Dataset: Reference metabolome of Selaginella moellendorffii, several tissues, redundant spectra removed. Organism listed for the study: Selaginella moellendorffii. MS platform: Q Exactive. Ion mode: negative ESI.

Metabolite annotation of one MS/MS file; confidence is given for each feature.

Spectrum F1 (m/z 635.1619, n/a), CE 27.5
main peaks (over 25%): 293.0457 [C17H9O5-], 635.1624 [C29H31O16- precursor]
other peaks (up to 25%): 267.0664 [C16H11O4-], 59.0138 [C2H3O2-], 353.0666 [C19H13O7-], 101.0244 [C4H5O3-], 591.2640, 89.0243 [C3H5O3-], 113.0243 [C5H5O3-], 71.0136 [C3H3O2-]
Interpretation: C29H31O16-; most likely C29H32O16 as [M-H]-. No structure assigned.

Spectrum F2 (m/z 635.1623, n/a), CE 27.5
main peaks (over 25%): 293.0457 [C17H9O5-], 635.1621 [C29H31O16- precursor]
other peaks (up to 25%): 267.0663 [C16H11O4-], 353.0673 [C19H13O7-], 59.0138
Interpretation: C29H31O16-; most likely C29H32O16 as [M-H]-. No structure assigned.

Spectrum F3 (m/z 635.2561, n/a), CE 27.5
main peaks (over 25%): 635.2559 [C28H43O16- precursor], 113.0243 [C5H5O3-], 59.0138 [C2H3O2-], 85.0294 [C4H5O2-]
other peaks (up to 25%): 75.0087 [C2H3O3-], 71.0137 [C3H3O2-], 101.0244 [C4H5O3-], 99.0087 [C4H3O3-], 89.0244 [C3H5O3-], 87.0086 [C3H3O3-], 73.0294 [C3H5O2-], 115.0034 [C4H3O4-], 72.9930 [C2HO3-], 96.9602, 95.0136 [C5H3O2-], 83.0140 [C4H3O2-], 131.0346 [C5H7O4-], 591.1921 [C25H35O16- loss of C3H8]
Interpretation: Formula only (level 4): ion C28H43O16-; adduct uncertain.

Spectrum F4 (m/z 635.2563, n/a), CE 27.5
main peaks (over 25%): 591.2664 [C27H43O14- loss of CO2], 59.0138 [C2H3O2-], 101.0243 [C4H5O3-], 71.0137 [C3H3O2-], 89.0244 [C3H5O3-], 96.9601
other peaks (up to 25%): 225.1495 [C13H21O3-], 113.0245 [C5H5O3-], 387.2035 [C19H31O8-], 85.0294 [C4H5O2-], 119.0352 [C4H7O4-], 429.2148 [C21H33O9-], 549.2555 [C25H41O13- loss of C3H2O3], 73.0294 [C3H5O2-], 98.9557, 311.0560 [C17H11O6-], 161.0456 [C6H9O5-], 531.2407
Interpretation: Ion formula C28H43O16-; adduct and structure open.

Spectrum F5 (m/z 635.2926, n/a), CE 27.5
main peaks (over 25%): 533.2599 [C25H41O12- loss of C4H6O3], 269.0820 [C16H13O4-], 101.0244 [C4H5O3-], 71.0137 [C3H3O2-], 59.0138 [C2H3O2-], 113.0243 [C5H5O3-], 515.2502 [C25H39O11- loss of C4H8O4], 575.2686
other peaks (up to 25%): 89.0245 [C3H5O3-], 73.0293 [C3H5O2-], 85.0294 [C4H5O2-], 161.0453 [C6H9O5-], 83.0138 [C4H3O2-], 143.0349 [C6H7O4-], 371.2065, 97.0291 [C5H5O2-], 599.3616, 99.0087 [C4H3O3-]
Interpretation: Best ion formula, uncertain: C29H47O15-.

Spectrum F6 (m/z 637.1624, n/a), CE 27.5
main peaks (over 25%): 133.0142 [C4H5O5-], 115.0035 [C4H3O4-]
other peaks (up to 25%): 503.1417 [C21H27O14- loss of C4H6O5], 161.0245 [C9H5O3-], 179.0348 [C9H7O4-], 341.0875 [C15H17O9-], 71.0138 [C3H3O2-], 135.0448 [C8H7O2-]
Interpretation: Best ion formula, uncertain: C25H33O19-.

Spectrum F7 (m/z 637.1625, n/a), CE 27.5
main peaks (over 25%): 133.0142 [C4H5O5-], 115.0036 [C4H3O4-]
other peaks (up to 25%): 295.1035 [C11H19O9-], 503.1407 [C21H27O14- loss of C4H6O5], 179.0347 [C9H7O4-], 71.0137 [C3H3O2-], 161.0245 [C9H5O3-], 341.0871, 59.0138 [C2H3O2-], 89.0244 [C3H5O3-], 99.0450 [C5H7O2-], 151.0610 [C5H11O5-], 135.0451, 161.0456, 101.0240
Interpretation: Best ion formula, uncertain: C25H33O19-.

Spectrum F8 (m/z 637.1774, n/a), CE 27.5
main peaks (over 25%): 223.0611 [C11H11O5-], 208.0377 [C10H8O5-•], 311.0771 [C14H15O8-]
other peaks (up to 25%): 119.0501 [C8H7O-], 163.0398 [C9H7O3-], 164.0474, 179.0713 [C10H11O3-], 593.2480, 59.0137, 325.0923, 71.0136
Interpretation: Ion formula C29H33O16-; adduct and structure open.
Chance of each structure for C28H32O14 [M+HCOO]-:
  Disinapoyl Hexoside, COc1cc(C=CC(=O)OC2OC(CO)C(O)C(O)C2OC(=O)C=Cc2cc(OC)c(O)c(OC)c2)cc(OC)c1O: 30%
  something else: 70%

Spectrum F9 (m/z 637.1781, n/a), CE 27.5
main peaks (over 25%): 295.0611 [C17H11O5-], 637.1776 [C29H33O16- precursor], 269.0817 [C16H13O4-], 251.0715 [C16H11O3-]
other peaks (up to 25%): 175.0396 [C10H7O3-], 149.0241 [C8H5O3-], 355.0804, 59.0136 [C2H3O2-], 145.0293 [C9H5O2-], 201.0192, 89.0241 [C3H5O3-]
Interpretation: C29H33O16-; most likely C29H34O16 as [M-H]-. No structure assigned.

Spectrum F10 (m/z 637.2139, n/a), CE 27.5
main peaks (over 25%): 283.0976 [C17H15O4-], 637.2143 [C30H37O15- precursor], 295.0973 [C18H15O4-]
other peaks (up to 25%): 59.0137 [C2H3O2-], 239.1071, 223.0766 [C15H11O2-], 93.0341 [C6H5O-], 71.0137 [C3H3O2-], 89.0243 [C3H5O3-], 593.2487, 251.1077 [C17H15O2-], 101.0242 [C4H5O3-], 277.0870 [C18H13O3-], 265.0868 [C17H13O3-], 113.0242 [C5H5O3-], 87.0086 [C3H3O3-], 151.0396 [C8H7O3-], 181.0505 [C9H9O4-]
Interpretation: C30H37O15-; most likely C30H38O15 as [M-H]-. No structure assigned.

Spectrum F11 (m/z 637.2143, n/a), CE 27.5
main peaks (over 25%): 223.0610 [C11H11O5-], 59.0139 [C2H3O2-], 179.0713 [C10H11O3-], 575.2161 [C29H35O12- loss of CH2O3], 164.0489 [C9H8O3-•], 593.2249 [C29H37O13- loss of CO2], 101.0243 [C4H5O3-]
other peaks (up to 25%): 208.0374 [C10H8O5-•], 563.2114, 71.0138 [C3H3O2-], 73.0291 [C3H5O2-], 113.0242 [C5H5O3-], 341.1014, 381.7755, 261.2699
Interpretation: Ion formula C30H37O15-; adduct and structure open.

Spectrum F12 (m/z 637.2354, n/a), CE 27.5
main peaks (over 25%): 593.2449 [C26H41O15- loss of CO2], 59.0138 [C2H3O2-], 101.0244 [C4H5O3-], 71.0137 [C3H3O2-]
other peaks (up to 25%): 113.0242 [C5H5O3-], 89.0242 [C3H5O3-], 161.0457 [C6H9O5-], 73.0294 [C3H5O2-], 96.9599, 131.0347 [C5H7O4-], 57.0344 [C3H5O-], 221.0672 [C8H13O7-], 193.0509 [C10H9O4-], 85.0295 [C4H5O2-], 119.0347 [C4H7O4-], 87.0087 [C3H3O3-], 98.9556
Interpretation: Best ion formula, uncertain: C27H41O17-.
